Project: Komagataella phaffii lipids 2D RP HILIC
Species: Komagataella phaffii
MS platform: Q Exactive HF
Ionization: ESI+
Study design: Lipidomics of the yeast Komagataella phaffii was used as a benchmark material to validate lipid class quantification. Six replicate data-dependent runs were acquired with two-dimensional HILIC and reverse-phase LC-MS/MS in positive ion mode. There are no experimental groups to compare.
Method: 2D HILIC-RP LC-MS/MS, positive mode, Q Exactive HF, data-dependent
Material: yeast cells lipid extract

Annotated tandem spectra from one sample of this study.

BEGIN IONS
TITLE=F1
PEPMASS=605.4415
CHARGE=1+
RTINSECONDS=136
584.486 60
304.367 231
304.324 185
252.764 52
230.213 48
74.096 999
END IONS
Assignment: Not annotated.

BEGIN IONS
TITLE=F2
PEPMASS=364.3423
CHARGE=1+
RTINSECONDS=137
306.379 52
226.107 76
215.254 266
174.868 62
163.076 55
153.092 52
151.096 674 C6H15O4+
133.086 369
107.070 80 C4H11O3+
89.060 999
85.101 115 C6H13+
71.086 112 C5H11+
END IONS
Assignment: Likely formula C20H42O4 ([M+NH4]+, ion C20H46NO4+). (p = 0.94).
Structure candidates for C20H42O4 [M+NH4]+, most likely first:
  2-[2-(2-tetradecoxyethoxy)ethoxy]ethanol, CCCCCCCCCCCCCCOCCOCCOCCO (59%)
  other (41%)

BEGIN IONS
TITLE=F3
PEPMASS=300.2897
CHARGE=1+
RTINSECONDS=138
300.289 672 precursor
282.280 273 C18H36NO+ (loss of H2O)
270.279 218 C17H36NO+ (loss of CH2O)
213.144 195
74.060 999 C3H8NO+
END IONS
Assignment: Ion formula C18H38NO2+; adduct and structure open. (p = 0.99)

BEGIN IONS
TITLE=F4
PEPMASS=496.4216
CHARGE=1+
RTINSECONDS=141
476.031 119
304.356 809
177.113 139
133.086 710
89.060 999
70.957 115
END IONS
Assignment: Likely formula C26H54O7 ([M+NH4]+, ion C26H58NO7+). (p = 0.94).
Structure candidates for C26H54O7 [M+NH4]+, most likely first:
  3,6,9,12,15,18-Hexaoxadotriacontan-1-ol, CCCCCCCCCCCCCCOCCOCCOCCOCCOCCOCCO (46%)
  other (54%)

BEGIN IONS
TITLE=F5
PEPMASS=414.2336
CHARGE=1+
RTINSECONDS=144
215.260 186
205.107 81 C9H17O5+
177.112 68 C8H17O4+
161.080 65 C7H13O4+
133.086 183 C6H13O3+
117.055 61 C5H9O3+
89.060 161 C4H9O2+
87.044 163 C4H7O2+
73.029 999 C3H5O2+
END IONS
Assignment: Likely formula C17H32O10 ([M+NH4]+, ion C17H36NO10+). Likely class: Carboxylic acids and derivatives. (p = 0.93)

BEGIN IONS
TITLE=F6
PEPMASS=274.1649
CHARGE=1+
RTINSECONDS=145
257.138 254 C13H21O5+ (loss of NH3)
239.128 999 C13H19O4+ (loss of H2O + NH3)
221.117 445 C13H17O3+ (loss of 2 H2O + NH3)
215.267 123
215.246 101
211.133 544 C12H19O3+ (loss of CH5NO2)
203.107 74 C13H15O2+ (loss of H9NO3)
193.122 681 C12H17O2+ (loss of CH7NO3)
169.122 146 C10H17O2+ (loss of C3H7NO3)
113.060 476 C6H9O2+ (loss of C7H15NO3)
111.080 300 C7H11O+ (loss of C6H13NO4)
111.044 91 C6H7O2+ (loss of C7H17NO3)
109.065 85 C7H9O+ (loss of C6H15NO4)
101.060 113 C5H9O2+ (loss of C8H15NO3)
92.862 62
END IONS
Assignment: Ion formula C13H24NO5+; adduct and structure open. (p = 1.00)

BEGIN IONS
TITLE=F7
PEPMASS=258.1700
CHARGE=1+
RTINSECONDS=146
251.938 40
241.142 515 C13H21O4+ (loss of NH3)
223.133 876 C13H19O3+ (loss of H2O + NH3)
205.122 160 C13H17O2+ (loss of 2 H2O + NH3)
195.139 282 C12H19O2+ (loss of CH5NO2)
177.127 84 C12H17O+ (loss of CH7NO3)
159.990 41
157.133 231
113.060 999 C6H9O2+ (loss of C7H15NO2)
111.080 741 C7H11O+ (loss of C6H13NO3)
91.980 41
END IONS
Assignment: Ion formula C13H24NO4+; adduct and structure open. Likely class: Lactones. (p = 1.00)

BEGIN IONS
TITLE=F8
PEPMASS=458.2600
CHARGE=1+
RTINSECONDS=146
215.263 101
205.107 119 C9H17O5+
198.146 42
133.086 131 C6H13O3+
89.060 170 C4H9O2+
87.044 139 C4H7O2+
73.029 999 C3H5O2+
END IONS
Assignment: Likely formula C19H36O11 ([M+NH4]+, ion C19H40NO11+). (p = 0.94)

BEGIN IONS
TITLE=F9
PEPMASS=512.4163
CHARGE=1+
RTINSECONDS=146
485.101 58
431.497 62
304.359 117
194.085 52
177.112 123 C8H17O4+
176.162 63
144.107 63
133.086 645 C6H13O3+
89.060 999 C4H9O2+
85.101 103 C6H13+
71.085 129 C5H11+
57.070 78 C4H9+
END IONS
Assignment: Likely formula C26H54O8 ([M+NH4]+, ion C26H58NO8+). (p = 0.91).
Structure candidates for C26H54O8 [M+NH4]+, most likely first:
  Dodecylheptaglycol, CCCCCCCCCCCCOCCOCCOCCOCCOCCOCCOCCO (32%)
  CCCCCCCCCCC(C)OCCOCCOCCOCCOCCOCCOCCO (in silico) (4%)
  other (64%)

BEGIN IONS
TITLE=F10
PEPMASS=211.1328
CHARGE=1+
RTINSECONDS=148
211.132 47 precursor
193.122 337 C12H17O2+ (loss of H2O)
175.112 219 C12H15O+ (loss of 2 H2O)
165.128 135 C11H17O+ (loss of CH2O2)
151.112 999 C10H15O+ (loss of C2H4O2)
151.075 45 C9H11O2+ (loss of C3H8O)
147.117 372 C11H15+ (loss of CH2O2 + H2O)
135.081 258 C9H11O+ (loss of C3H8O2)
133.102 44 C10H13+ (loss of C2H6O3)
123.117 95 C9H15+ (loss of C3H4O3)
123.081 93 C8H11O+ (loss of C4H8O2)
121.101 42 C9H13+ (loss of C3H6O3)
119.086 79 C9H11+ (loss of C3H8O3)
109.065 98 C7H9O+ (loss of C5H10O2)
107.086 106 C8H11+ (loss of C4H8O3)
END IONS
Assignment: Ion formula C12H19O3+; adduct and structure open. (p = 1.00)

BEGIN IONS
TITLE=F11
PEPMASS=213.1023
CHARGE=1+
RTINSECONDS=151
213.102 836 precursor
195.138 211
177.127 127
149.133 98
137.096 157
121.101 90
119.086 43 C9H11+ (loss of C4H2N2O)
94.065 999 C6H8N+ from *Nc1ccccc1
END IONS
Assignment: C13H12N2O, seen as [M+H]+; assigned to 1,3-Diphenylurea, O=C(Nc1ccccc1)Nc1ccccc1. (p = 1.00).
Structure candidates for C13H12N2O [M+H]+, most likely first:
  1,3-Diphenylurea, O=C(Nc1ccccc1)Nc1ccccc1 (100%)
  other (0%)

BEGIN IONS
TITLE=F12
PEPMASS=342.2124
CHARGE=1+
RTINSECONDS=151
297.192 81 C13H29O7+ (loss of CH3NO)
215.273 111
215.251 77
205.105 41
177.112 85 C8H17O4+ (loss of C6H15NO4)
147.101 51 C7H15O3+ (loss of C7H17NO5)
139.914 51
133.086 499 C6H13O3+
89.060 380 C4H9O2+
87.044 54 C4H7O2+
74.096 68
73.029 999 C3H5O2+
END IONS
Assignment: Likely formula C14H28O8 ([M+NH4]+, ion C14H32NO8+). (p = 0.97).
Structure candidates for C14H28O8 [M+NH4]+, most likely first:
  COCCOCCOCCOCCOCCOCCOC=O (17%)
  other (83%)

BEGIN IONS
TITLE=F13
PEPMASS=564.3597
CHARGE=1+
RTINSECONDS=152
359.768 61
355.671 62
336.125 60
314.999 55
308.753 53
304.356 89
301.061 57
223.857 55
177.112 121 C8H17O4+ from *CCOCCOCCOCCO
133.086 873 C6H13O3+ from *CCOCCOCCO
119.843 58
89.060 999 C4H9O2+ from *CCOCCO
87.044 69 C4H7O2+
END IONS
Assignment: C24H50O13, seen as [M+NH4]+; assigned to dodecaethylene glycol, OCCOCCOCCOCCOCCOCCOCCOCCOCCOCCOCCOCCO. Likely class: Organooxygen compounds. (p = 0.94).
Structure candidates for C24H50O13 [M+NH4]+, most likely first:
  dodecaethylene glycol, OCCOCCOCCOCCOCCOCCOCCOCCOCCOCCOCCOCCO (94%)
  other (6%)

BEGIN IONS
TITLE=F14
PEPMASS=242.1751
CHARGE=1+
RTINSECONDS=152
242.175 366 precursor
225.148 290 C13H21O3+ (loss of NH3)
224.164 110 C13H22NO2+ (loss of H2O)
213.211 265
207.138 691 C13H19O2+ (loss of H2O + NH3)
196.169 67 C12H22NO+ (loss of CH2O2)
189.127 418 C13H17O+ (loss of 2 H2O + NH3)
179.143 815 C12H19O+ (loss of CH5NO2)
171.117 104 C13H15+ (loss of H9NO3)
163.112 218 C11H15O+ (loss of C2H9NO2)
161.132 999 C12H17+ (loss of CH7NO3)
147.116 50 C11H15+ (loss of C2H9NO3)
142.883 48
137.133 220 C10H17+ (loss of C3H7NO3)
135.116 52 C10H15+ (loss of C3H9NO3)
123.080 86 C8H11O+ (loss of C5H13NO2)
121.102 141
105.070 82 C8H9+ (loss of C5H15NO3)
95.085 86 C7H11+ (loss of C6H13NO3)
81.070 63 C6H9+ (loss of C7H15NO3)
END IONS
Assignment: Likely formula C13H20O3 ([M+NH4]+, ion C13H24NO3+). (p = 0.86)

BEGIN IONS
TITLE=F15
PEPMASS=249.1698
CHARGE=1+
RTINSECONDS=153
215.272 105
117.091 109 C6H13O2+ (loss of C6H12O3)
115.075 999 C6H11O2+ (loss of C6H14O3)
97.065 211 C6H9O+ (loss of C6H16O4)
75.044 142 C3H7O2+ (loss of C9H18O3)
59.049 691 C3H7O+ (loss of C9H18O4)
57.034 87 C3H5O+ (loss of C9H20O4)
END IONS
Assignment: Likely formula C12H24O5 ([M+H]+, ion C12H25O5+). (p = 0.97)

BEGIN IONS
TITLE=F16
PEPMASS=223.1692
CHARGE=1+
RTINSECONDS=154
223.170 347 precursor
216.039 153
205.159 311 C14H21O+ (loss of H2O)
205.123 130
195.123 107
187.148 396 C14H19+ (loss of 2 H2O)
167.047 392
165.128 418 C11H17O+ (loss of C3H6O)
163.149 271 C12H19+ (loss of C2H4O2)
161.133 250 C12H17+ (loss of C2H6O2)
147.117 537 C11H15+ (loss of C3H8O2)
145.102 225 C11H13+ (loss of C3H10O2)
133.086 307
127.112 505 C8H15O+ (loss of C6H8O)
125.097 126 C8H13O+ (loss of C6H10O)
123.117 361 C9H15+ (loss of C5H8O2)
123.081 387 C8H11O+ (loss of C6H12O)
121.101 295 C9H13+ (loss of C5H10O2)
119.086 241 C9H11+ (loss of C5H12O2)
117.055 366
109.102 488 C8H13+ (loss of C6H10O2)
107.086 328 C8H11+ (loss of C6H12O2)
103.076 540 C5H11O2+ (loss of C9H12)
95.085 119 C7H11+ (loss of C7H12O2)
89.060 903
73.029 999 C3H5O2+ (loss of C11H18)
69.070 119 C5H9+ (loss of C9H14O2)
59.049 596 C3H7O+ (loss of C11H16O)
END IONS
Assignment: Likely formula C14H22O2 ([M+H]+, ion C14H23O2+). (p = 0.98)

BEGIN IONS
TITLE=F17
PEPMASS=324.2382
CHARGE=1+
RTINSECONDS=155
304.341 88
217.791 56
131.071 217 C6H11O3+ (loss of C9H23NO3)
117.091 125 C6H13O2+
115.076 999 C6H11O2+
113.060 251 C6H9O2+
101.060 430 C5H9O2+
99.080 73 C6H11O+
97.065 243 C6H9O+
87.044 97 C4H7O2+
59.049 390 C3H7O+
END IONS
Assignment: Ion formula probably C15H34NO6+. (p = 0.75)

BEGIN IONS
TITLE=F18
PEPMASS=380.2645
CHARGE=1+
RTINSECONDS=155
195.123 519 C8H19O5+ (loss of C10H19NO2)
169.122 721 C10H17O2+
151.112 196 C10H15O+
123.117 999 C9H15+
107.086 254 C8H11+
74.096 68
END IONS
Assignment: Formula only (level 4): ion C18H38NO7+; adduct uncertain.

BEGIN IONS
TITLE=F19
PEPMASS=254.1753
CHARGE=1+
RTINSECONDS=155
254.176 97 precursor
237.149 65 C14H21O3+ (loss of NH3)
212.253 142
195.138 999 C12H19O2+ (loss of C2H5NO)
193.159 81 C13H21O+ (loss of CH3NO2)
180.102 101 C10H14NO2+ (loss of C4H10O)
177.128 107 C12H17O+ (loss of C2H7NO2)
151.148 62 C11H19+ (loss of C3H5NO3)
137.097 135 C9H13O+ (loss of C5H11NO2)
103.076 69 C5H11O2+ (loss of C9H13NO)
87.044 160 C4H7O2+ (loss of C10H17NO)
57.070 65 C4H9+ (loss of C10H15NO3)
END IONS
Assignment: Ion formula C14H24NO3+; adduct and structure open. (p = 0.99)

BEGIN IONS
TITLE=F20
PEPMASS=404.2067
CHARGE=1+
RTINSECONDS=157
304.368 41
304.334 50
211.193 282
147.066 52 C6H11O4+
129.054 56 C6H9O3+
121.065 506 C8H9O+
105.070 999 C8H9+
69.034 57 C4H5O+
END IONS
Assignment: Ion formula C22H30NO6+; adduct and structure open. (p = 1.00)

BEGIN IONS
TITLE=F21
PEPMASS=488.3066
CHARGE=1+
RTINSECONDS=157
304.363 85
304.328 83
205.107 78 C9H17O5+
177.113 81 C8H17O4+
150.939 49
147.102 53 C7H15O3+
146.900 48
133.086 409 C6H13O3+
103.076 71 C5H11O2+
89.060 437 C4H9O2+
87.044 75 C4H7O2+
73.028 999 C3H5O2+
END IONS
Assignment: Ion formula C21H46NO11+; adduct and structure open. (p = 0.96).
Structure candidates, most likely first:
  CCOC(=O)CCOCCOCCOCCOCCOCCOCCOCCOCCO as [M+NH4]+ (27%)
  OCCOCCOCCOCCOCCOCCOCCOCCOCCOCC1CO1 as [M+NH4]+ (7%)
  NCOCCOCCOCCOCCOCCOCCOCCOCCOCCOCCO as [M+H]+ (3%)
  O=CCCOCCOCCOCCOCCOCCOCCOCCOCCOCCO as [M+NH4]+ (in silico) (3%)
  other (60%)

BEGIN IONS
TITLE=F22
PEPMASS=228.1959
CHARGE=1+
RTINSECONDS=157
228.195 133 precursor
215.802 73
211.169 57 C13H23O2+ (loss of NH3)
210.186 124 C13H24NO+ (loss of H2O)
193.159 447 C13H21O+ (loss of H2O + NH3)
175.148 987 C13H19+ (loss of 2 H2O + NH3)
151.148 202 C11H19+ (loss of C2H7NO2)
149.133 58 C11H17+ (loss of C2H9NO2)
147.117 206 C11H15+ (loss of C2H11NO2)
137.096 117
135.117 67 C10H15+ (loss of C3H11NO2)
133.101 276 C10H13+ (loss of C3H13NO2)
123.117 143 C9H15+ (loss of C4H11NO2)
123.080 69 C8H11O+ (loss of C5H15NO)
119.086 208 C9H11+ (loss of C4H15NO2)
111.117 116 C8H15+ (loss of C5H11NO2)
111.081 155 C7H11O+ (loss of C6H15NO)
109.101 737 C8H13+ (loss of C5H13NO2)
107.086 67 C8H11+ (loss of C5H15NO2)
97.101 473 C7H13+ (loss of C6H13NO2)
97.065 144 C6H9O+ (loss of C7H17NO)
95.086 999 C7H11+ (loss of C6H15NO2)
93.070 63 C7H9+ (loss of C6H17NO2)
85.065 61 C5H9O+ (loss of C8H17NO)
83.086 509 C6H11+ (loss of C7H15NO2)
81.070 299 C6H9+ (loss of C7H17NO2)
69.070 148 C5H9+ (loss of C8H17NO2)
67.054 124 C5H7+ (loss of C8H19NO2)
END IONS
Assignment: Ion formula C13H26NO2+; adduct and structure open. (p = 1.00)
